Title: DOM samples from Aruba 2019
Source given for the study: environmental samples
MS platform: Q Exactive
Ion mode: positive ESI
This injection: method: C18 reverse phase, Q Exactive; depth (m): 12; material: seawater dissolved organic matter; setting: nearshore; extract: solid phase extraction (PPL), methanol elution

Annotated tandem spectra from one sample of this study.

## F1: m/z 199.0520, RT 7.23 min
intense (> 25 %): 103.0546 [C8H7+ (C2H5ClO2 lost)],163.0753 [C10H11O2+ (HCl lost)],199.0520 [precursor]
moderate (5–25 %): 79.0548 [C6H7+],105.0702 [C8H9+ (C2H3ClO2 lost)],131.0492 [C9H7O+ (CH5ClO lost)],135.0804 [C9H11O+ (CHClO lost)],139.0308 [C8H8Cl+ (C2H4O2 lost)],148.0518,156.0336 [C8H9ClO+•],169.0414 [C9H10ClO+ (CH2O lost)]
faint (≤ 5 %): 91.0547 [C7H7+],107.0859 [C8H11+ (C2HClO2 lost)],117.0701 [C9H9+ (CH3ClO2 lost)],120.0571,133.0648 [C9H9O+ (CH3ClO lost)],167.0257 [C9H8ClO+ (CH4O lost)],171.0570 [C9H12ClO+ (CO lost)]
Call: Composition C10H12ClO2+; not identified further.

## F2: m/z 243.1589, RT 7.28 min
intense (> 25 %): 121.1014 [C9H13+],161.1325 [C12H17+ (CH6O4 lost)],179.1430 [C12H19O+ (CH2O2 + H2O lost)],207.1380 [C13H19O2+ (2 H2O lost)]
moderate (5–25 %): 81.0704 [C6H9+],95.0861 [C7H11+],105.0703 [C8H9+],107.0859 [C8H11+],109.1015 [C8H13+],113.0600 [C6H9O2+],119.0857 [C9H11+],123.1170 [C9H15+],133.1012 [C10H13+],137.0961 [C9H13O+],151.1481,197.1536 [C12H21O2+ (CH2O2 lost)],225.1478,243.1582 [precursor]
Call: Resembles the [M+H]+ spectrum of Dodecanedioic acid (O=C(O)CCCCCCCCCCC(=O)O, m/z 231.1591); the precursor differs by +C. That gives C13H22O4 ([M+H]+). The formula is firmer than the structure.

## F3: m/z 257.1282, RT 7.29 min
intense (> 25 %): 228.0889 [C13H12N2O2+•],229.0979 [C13H13N2O2+ (C2H4 lost)],229.1334 [C14H17N2O+ (CO lost)],242.1050 [C14H14N2O2+•],257.1288 [precursor]
moderate (5–25 %): 184.1120 [C13H14N+ (C2H3NO2 lost)],197.0834 [C13H11NO+•],200.0942 [C12H12N2O+•],201.1387 [C13H17N2+ (C2O2 lost)],212.1071 [C14H14NO+ (CH3NO lost)],213.0663 [C12H9N2O2+ (C3H8 lost)],213.1014,214.1083,227.0811 [C13H11N2O2+ (C2H6 lost)],239.1197,239.1838,240.1021 [C15H14NO2+ (NH3 lost)],241.0972 [C14H13N2O2+ (CH4 lost)]
Call: Composition C15H17N2O2+; not identified further. Possibly formed in the source.

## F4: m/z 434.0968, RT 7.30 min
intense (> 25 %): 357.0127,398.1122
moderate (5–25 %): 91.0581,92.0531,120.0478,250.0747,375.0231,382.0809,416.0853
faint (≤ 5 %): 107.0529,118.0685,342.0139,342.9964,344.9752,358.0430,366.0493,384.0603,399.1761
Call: No annotation.

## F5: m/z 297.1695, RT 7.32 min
intense (> 25 %): 93.0704 [C7H9+],97.0652 [C6H9O+],99.0445 [C5H7O2+],297.1684 [precursor]
moderate (5–25 %): 85.0290 [C4H5O2+],95.0860 [C7H11+],107.0858 [C8H11+],109.0650 [C7H9O+],109.1015 [C8H13+],111.0807 [C7H11O+],123.0807 [C8H11O+],125.0598 [C7H9O2+],133.1012 [C10H13+],139.0753 [C8H11O2+],161.0959 [C11H13O+],233.1538 [C15H21O2+ (CH2O2 + H2O lost)],261.1488 [C16H21O3+ (2 H2O lost)],279.1591 [C16H23O4+ (H2O lost)]
Call: Composition C16H25O5+; not identified further.

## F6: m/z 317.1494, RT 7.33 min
intense (> 25 %): 229.1336 [C14H17N2O+ (C3H4O3 lost)],257.1285 [C15H17N2O2+ (C2H4O2 lost)],271.1440 [C16H19N2O2+ (CH2O2 lost)],289.1545 [C16H21N2O3+ (CO lost)],299.1378
moderate (5–25 %): 85.0653 [C5H9O+],152.0707 [C8H10NO2+],255.1493 [C16H19N2O+ (CH2O3 lost)]
faint (≤ 5 %): 93.0705 [C7H9+],95.0858 [C7H11+],107.0858,109.1014 [C8H13+],134.0602,145.1010,157.1009,243.1484,271.1694,299.1646
Call: C17H21N2O4+; most likely C17H20N2O4 as [M+H]+. No structure assigned. Likely class: Tetrapyrroles and derivatives.
Chance of each structure for C17H20N2O4 [M+H]+: CCC1=C(C)C(=O)NC1=Cc1[nH]c(C=O)c(CCC(=O)O)c1C (in silico), p=0.11 | CCC1=C(C)C(=Cc2[nH]c(C=O)c(CCC(=O)O)c2C)NC1=O (in silico), p=0.05 | something else, p=0.84

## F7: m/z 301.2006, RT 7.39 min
intense (> 25 %): 101.0601 [C5H9O2+],111.0443 [C6H7O2+],129.0547 [C6H9O3+],147.0651 [C6H11O4+],286.0469,301.2007 [precursor]
moderate (5–25 %): 83.0497 [C5H7O+],179.1066,197.1171 [C11H17O3+],215.1276 [C11H19O4+ (C5H10O lost)]
faint (≤ 5 %): 81.0705,95.0496,123.1168,133.1011 [C10H13+],135.0806,151.1116 [C10H15O+],161.0961,258.0517
Call: Composition C16H29O5+; not identified further.

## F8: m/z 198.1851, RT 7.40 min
intense (> 25 %): 81.0704 [C6H9+],83.0860 [C6H11+],95.0861 [C7H11+],97.0653 [C6H9O+],97.1017 [C7H13+],107.0858 [C8H11+ (C4H13NO lost)],114.0917 [C6H12NO+ (C6H12 lost)],121.1017 [C9H13+ (C3H11NO lost)],163.1480 [C12H19+ (H2O + NH3 lost)],181.1587 [C12H21O+ (NH3 lost)],198.1849 [precursor]
moderate (5–25 %): 79.0549 [C6H7+],93.0703 [C7H9+],100.0762 [C5H10NO+ (C7H14 lost)],109.1019 [C8H13+ (C4H11NO lost)],111.0809 [C7H11O+ (C5H13N lost)],128.1073 [C7H14NO+ (C5H10 lost)],135.1170 [C10H15+ (C2H9NO lost)]
Call: Level 3: related to the [M+H-H2O]+ ion of 3-hydroxylauric acid, CCCCCCCCCC(O)CC(=O)O, with +HN -O (-0.9840 Da). Ion formula C12H24NO+. Most simply O replaced by NH (such as acid to amide), position undetermined. The scaffold is a hypothesis.

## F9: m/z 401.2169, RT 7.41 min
intense (> 25 %): 101.0601 [C5H9O2+],111.0443 [C6H7O2+],129.0548 [C6H9O3+],147.0653 [C6H11O4+],183.1018 [C10H15O3+],201.1121 [C10H17O4+]
moderate (5–25 %): 81.0706 [C6H9+],83.0497 [C5H7O+],95.0861 [C7H11+],109.0654 [C7H9O+],109.1016 [C8H13+],123.0805 [C8H11O+],255.1596 [C14H23O4+],329.1596 [C16H25O7+ (C4H8O lost)],383.1855
faint (≤ 5 %): 107.0862 [C8H11+],119.0859 [C9H11+],121.0651 [C8H9O+]
Call: Composition C20H33O8+; not identified further.

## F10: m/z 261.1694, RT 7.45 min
intense (> 25 %): 101.0601 [C5H9O2+],111.0443 [C6H7O2+],129.0547 [C6H9O3+],147.0651 [C6H11O4+]
moderate (5–25 %): 83.0497 [C5H7O+],95.0858 [C7H11+],105.0706 [C8H9+],119.0858 [C9H11+],123.0803 [C8H11O+],133.1015 [C10H13+],145.1012 [C11H13+],159.1170 [C12H15+],171.1018 [C9H15O3+ (C4H10O2 lost)],189.1122 [C9H17O4+ (C4H8O lost)],201.1279,243.1373,243.1745
faint (≤ 5 %): 173.1323
Call: C13H25O5+; most likely C13H24O5 as [M+H]+. No structure assigned.

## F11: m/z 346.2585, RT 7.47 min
intense (> 25 %): 85.0289 [C4H5O2+],111.1171 [C8H15+],346.2586 [precursor]
moderate (5–25 %): 135.1169 [C10H15+],143.1430 [C9H19O+],144.1018 [C7H14NO2+],153.1273 [C10H17O+],185.1535 [C11H21O2+],255.1589,287.1851 [C15H27O5+ (C3H9N lost)]
faint (≤ 5 %): 81.0703,83.0860,93.0703,95.0861,97.0652,107.0858,109.1016,145.0494 [C6H9O4+]
Call: Lipid: CAR 11:0;O (C18H35NO5, [M+H]+). Only the carbons, unsaturation and extra oxygens of the chain are known.

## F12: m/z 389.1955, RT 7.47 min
intense (> 25 %): 187.0754 [C12H11O2+]
moderate (5–25 %): 81.0705 [C6H9+],199.0752 [C13H11O2+],269.1537 [C18H21O2+],389.1931 [precursor]
faint (≤ 5 %): 189.0916,227.1429,371.1857 [C22H27O5+ (H2O lost)]
Call: Composition C22H29O6+; not identified further.

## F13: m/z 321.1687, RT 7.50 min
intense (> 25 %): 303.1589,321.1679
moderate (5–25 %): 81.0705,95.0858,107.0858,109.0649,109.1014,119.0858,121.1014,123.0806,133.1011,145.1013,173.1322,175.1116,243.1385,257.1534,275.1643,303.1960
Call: No confident match or formula.

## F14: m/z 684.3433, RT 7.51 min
intense (> 25 %): 155.0702 [C8H11O3+],173.0808 [C8H13O4+],217.1069 [C10H17O5+],433.2067 [C20H33O10+]
moderate (5–25 %): 111.0443 [C6H7O2+],129.0550 [C6H9O3+],261.1330 [C12H21O6+],389.1808 [C18H29O9+],649.3054 [C30H49O15+ (H2O + NH3 lost)]
faint (≤ 5 %): 83.0496 [C5H7O+],101.0601,127.0752,199.0965 [C10H15O4+],345.1544,477.2327,605.2781
Call: C30H54NO16+; most likely C30H50O16 as [M+NH4]+. No structure assigned.

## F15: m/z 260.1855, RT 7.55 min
intense (> 25 %): 85.0653 [C5H9O+],107.0859 [C8H11+],109.0651 [C7H9O+],109.1015 [C8H13+],111.0807 [C7H11O+],125.0962 [C8H13O+]
moderate (5–25 %): 81.0704 [C6H9+],93.0704 [C7H9+],95.0860 [C7H11+],101.0601 [C5H9O2+],105.0703 [C8H9+],113.0600 [C6H9O2+],123.1170 [C9H15+],127.0755 [C7H11O2+],135.0805 [C9H11O+],151.1118 [C10H15O+],153.0910,243.1591 [C13H23O4+ (NH3 lost)]
Call: Composition C13H26NO4+; not identified further.

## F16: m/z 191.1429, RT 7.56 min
intense (> 25 %): 81.0704 [C6H9+],93.0703 [C7H9+ (C6H10O lost)],105.0702 [C8H9+ (C5H10O lost)],107.0858 [C8H11+ (C5H8O lost)],121.1015 [C9H13+ (C4H6O lost)],131.0857 [C10H11+ (C3H8O lost)],133.1012 [C10H13+ (C3H6O lost)],145.1012 [C11H13+ (C2H6O lost)],147.1169 [C11H15+ (C2H4O lost)],149.1324 [C11H17+ (C2H2O lost)],173.0963,173.1325 [C13H17+ (H2O lost)],191.1432 [precursor]
moderate (5–25 %): 91.0549 [C7H7+],119.0858 [C9H11+ (C4H8O lost)],135.0805 [C9H11O+ (C4H8 lost)],149.0965 [C10H13O+ (C3H6 lost)],163.1479 [C12H19+ (CO lost)]
Call: Composition C13H19O+; not identified further.

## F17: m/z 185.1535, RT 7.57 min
intense (> 25 %): 81.0705 [C6H9+],93.0703 [C7H9+ (C4H12O2 lost)],107.0859 [C8H11+ (C3H10O2 lost)],109.1015 [C8H13+ (C3H8O2 lost)],149.1325 [C11H17+ (2 H2O lost)],185.1536 [precursor]
moderate (5–25 %): 79.0549 [C6H7+],83.0861 [C6H11+],84.9603,85.0653 [C5H9O+],95.0860 [C7H11+ (C4H10O2 lost)],97.1016 [C7H13+ (C4H8O2 lost)],102.9706,121.1014 [C9H13+ (C2H8O2 lost)],123.1170 [C9H15+ (C2H6O2 lost)],167.1431 [C11H19O+ (H2O lost)]
faint (≤ 5 %): 143.9968,162.0071
Call: C11H21O2+; most likely C11H20O2 as [M+H]+. No structure assigned.

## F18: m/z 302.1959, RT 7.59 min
intense (> 25 %): 97.0652 [C6H9O+],99.0445 [C5H7O2+],101.0601 [C5H9O2+],107.0859 [C8H11+],113.0600 [C6H9O2+],123.0806 [C8H11O+],125.0962 [C8H13O+],127.0755 [C7H11O2+],167.1066 [C10H15O2+]
moderate (5–25 %): 81.0705 [C6H9+],95.0860 [C7H11+],99.0808 [C6H11O+],109.0651 [C7H9O+],115.0756 [C6H11O2+],121.1013 [C9H13+],149.0961 [C10H13O+],157.0859 [C8H13O3+],285.1696 [C15H25O5+ (NH3 lost)]
Call: Composition C15H28NO5+; not identified further.

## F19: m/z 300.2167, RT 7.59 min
intense (> 25 %): 123.0806 [C8H11O+],265.1437
moderate (5–25 %): 93.0703 [C7H9+],95.0860 [C7H11+],97.0652 [C6H9O+],99.0444 [C5H7O2+],109.1016 [C8H13+],113.0600 [C6H9O2+],121.1014 [C9H13+],133.1008 [C10H13+],137.0960 [C9H13O+],140.1438,219.1380 [C14H19O2+ (C2H11NO2 lost)],223.1328 [C13H19O3+ (C3H11NO lost)],225.1119,247.1692 [C16H23O2+ (2 H2O + NH3 lost)],265.1764,283.1541
Call: C16H30NO4+; most likely C16H26O4 as [M+NH4]+. No structure assigned.

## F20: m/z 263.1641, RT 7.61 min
intense (> 25 %): 263.1639 [precursor]
moderate (5–25 %): 81.0704 [C6H9+],95.0862 [C7H11+],105.0702 [C8H9+],107.0860 [C8H11+],119.0857 [C9H11+],133.1012 [C10H13+],135.0805 [C9H11O+],147.0802 [C10H11O+],157.1012 [C12H13+],159.1166 [C12H15+],161.0961 [C11H13O+],185.1331 [C14H17+ (C2H6O3 lost)],189.0914 [C12H13O2+ (C4H10O lost)],203.1431 [C14H19O+ (C2H4O2 lost)],207.1016 [C12H15O3+ (C4H8 lost)],245.1165,245.1538 [C16H21O2+ (H2O lost)]
Call: Composition C16H23O3+; not identified further.

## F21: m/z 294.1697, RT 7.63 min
intense (> 25 %): 119.0857 [C9H11+],121.0650 [C8H9O+],131.0856 [C10H11+],135.0805 [C9H11O+],147.0804 [C10H11O+],159.0805 [C11H11O+],173.1327 [C13H17+],201.1272 [C14H17O+ (C2H7NO3 lost)],212.1183,259.1333 [C16H19O3+ (H2O + NH3 lost)],276.1632,277.1436 [C16H21O4+ (NH3 lost)],294.1718 [precursor]
moderate (5–25 %): 91.0546 [C7H7+],93.0704 [C7H9+],119.0607,145.1013 [C11H13+],161.0957 [C11H13O+]
Call: Composition C16H24NO4+; not identified further.

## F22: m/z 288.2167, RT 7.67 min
intense (> 25 %): 109.1015 [C8H13+],149.1325 [C11H17+],189.1637 [C14H21+ (CH9NO4 lost)],217.1587 [C15H21O+ (H9NO3 lost)],235.1692 [C15H23O2+ (2 H2O + NH3 lost)],253.1797 [C15H25O3+ (H2O + NH3 lost)]
moderate (5–25 %): 83.0861 [C6H11+],95.0860 [C7H11+],107.0858 [C8H11+],115.0756 [C6H11O2+],119.0857 [C9H11+],125.1326 [C9H17+],165.1637 [C12H21+],175.1481 [C13H19+],193.1587 [C13H21O+ (C2H9NO3 lost)],207.1743 [C14H23O+ (CH7NO3 lost)],225.1848 [C14H25O2+ (CH5NO2 lost)],271.1902 [C15H27O4+ (NH3 lost)]
Call: C15H30NO4+; most likely C15H26O4 as [M+NH4]+. No structure assigned.

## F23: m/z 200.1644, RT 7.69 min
intense (> 25 %): 81.0705 [C6H9+],85.0654 [C5H9O+],95.0860 [C7H11+],147.1168 [C11H15+ (2 H2O + NH3 lost)],165.1274 [C11H17O+ (H2O + NH3 lost)]
moderate (5–25 %): 79.0549 [C6H7+],83.0861 [C6H11+],91.0548 [C7H7+],97.0652 [C6H9O+],99.0808 [C6H11O+],105.0703 [C8H9+ (C3H13NO2 lost)],107.0858 [C8H11+ (C3H11NO2 lost)],119.0858 [C9H11+ (C2H11NO2 lost)],121.1014 [C9H13+ (C2H9NO2 lost)],123.1171 [C9H15+ (C2H7NO2 lost)],137.1325 [C10H17+ (CH5NO2 lost)],183.1381 [C11H19O2+ (NH3 lost)],200.1651 [precursor]
Call: Composition C11H22NO2+; not identified further.

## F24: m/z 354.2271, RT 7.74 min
intense (> 25 %): 273.1848 [C18H25O2+ (CH7NO3 lost)],291.1951 [C18H27O3+ (CH5NO2 lost)],319.1900 [C19H27O4+ (H2O + NH3 lost)]
moderate (5–25 %): 145.1010 [C11H13+],227.1795 [C17H23+],255.1740 [C18H23O+ (CH9NO4 lost)],301.1797 [C19H25O3+ (2 H2O + NH3 lost)],337.2006 [C19H29O5+ (NH3 lost)],354.2299 [precursor]
faint (≤ 5 %): 95.0860 [C7H11+],121.1015 [C9H13+],133.1011,147.1164,171.1169,245.1903 [C17H25O+],275.2001 [C18H27O2+ (CH5NO3 lost)],319.1541,337.1638
Call: Composition C19H32NO5+; not identified further.

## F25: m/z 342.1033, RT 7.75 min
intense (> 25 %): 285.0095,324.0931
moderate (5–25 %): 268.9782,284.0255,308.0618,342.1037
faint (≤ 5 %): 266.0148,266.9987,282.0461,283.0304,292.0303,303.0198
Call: Unassigned.

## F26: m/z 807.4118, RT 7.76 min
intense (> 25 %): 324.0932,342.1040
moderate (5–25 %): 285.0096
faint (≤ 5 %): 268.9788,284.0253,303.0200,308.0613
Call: Not annotated.

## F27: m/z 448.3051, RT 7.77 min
intense (> 25 %): 209.1324 [C16H17+],227.1431 [C16H19O+],319.2418 [C24H31+],337.2524 [C24H33O+],412.2844 [C26H38NO3+ (2 H2O lost)]
moderate (5–25 %): 76.0399 [C2H6NO2+],107.0858 [C8H11+],158.0810 [C7H12NO3+],159.1167 [C12H15+],185.1324 [C14H17+],199.1481 [C15H19+],211.1480 [C16H19+],213.1637 [C16H21+],223.1481 [C17H19+],225.1635 [C17H21+],227.1785,241.1948 [C18H25+],430.2954 [C26H40NO4+ (H2O lost)]
Call: Composition C26H42NO5+; not identified further. Likely class: Steroids and steroid derivatives.

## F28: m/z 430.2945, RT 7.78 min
intense (> 25 %): 158.0812 [C7H12NO3+],209.1324 [C16H17+],227.1432 [C16H19O+],319.2419 [C24H31+],337.2524 [C24H33O+ (C2H7NO3 lost)],412.2845 [C26H38NO3+ (H2O lost)]
moderate (5–25 %): 76.0399 [C2H6NO2+],107.0858 [C8H11+],157.1011 [C12H13+],159.1168 [C12H15+],185.1326 [C14H17+],199.1480 [C15H19+],211.1479 [C16H19+],213.1637 [C16H21+],225.1636 [C17H21+],227.1786,241.1949 [C18H25+],430.2955 [precursor]
Call: Composition C26H40NO4+; not identified further. Likely class: Steroids and steroid derivatives.

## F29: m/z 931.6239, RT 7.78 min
intense (> 25 %): 337.2524 [C24H33O+],412.2845 [C26H38NO3+],430.2952 [C26H40NO4+]
moderate (5–25 %): 76.0399 [C2H6NO2+],158.0809 [C7H12NO3+],209.1322 [C16H17+],213.1640 [C16H21+],227.1429 [C16H19O+],319.2424 [C24H31+],448.3052 [C26H42NO5+],466.3155 [C26H44NO6+]
faint (≤ 5 %): 145.1008,159.1171,199.1485,211.1486,223.1479,227.1788 [C17H23+],295.2058
Call: Composition C52H87N2O12+; not identified further. Likely class: Steroids and steroid derivatives.
Chance of each structure for C26H43NO6 [2M+H]+: glycocholic acid, CC(CCC(=O)NCC(=O)O)C1CCC2C3C(O)CC4CC(O)CCC4(C)C3CC(O)C12C, p=0.30 | CC(CCC(=O)NCC(=O)O)C1CCC2C3(O)CCC4CC(O)CCC4(C)C3CC(O)C12C, p=0.08 | glycohyocholic acid, CC(CCC(=O)NCC(=O)O)C1CCC2C3C(O)C(O)C4CC(O)CCC4(C)C3CCC12C, p=0.05 | something else, p=0.57
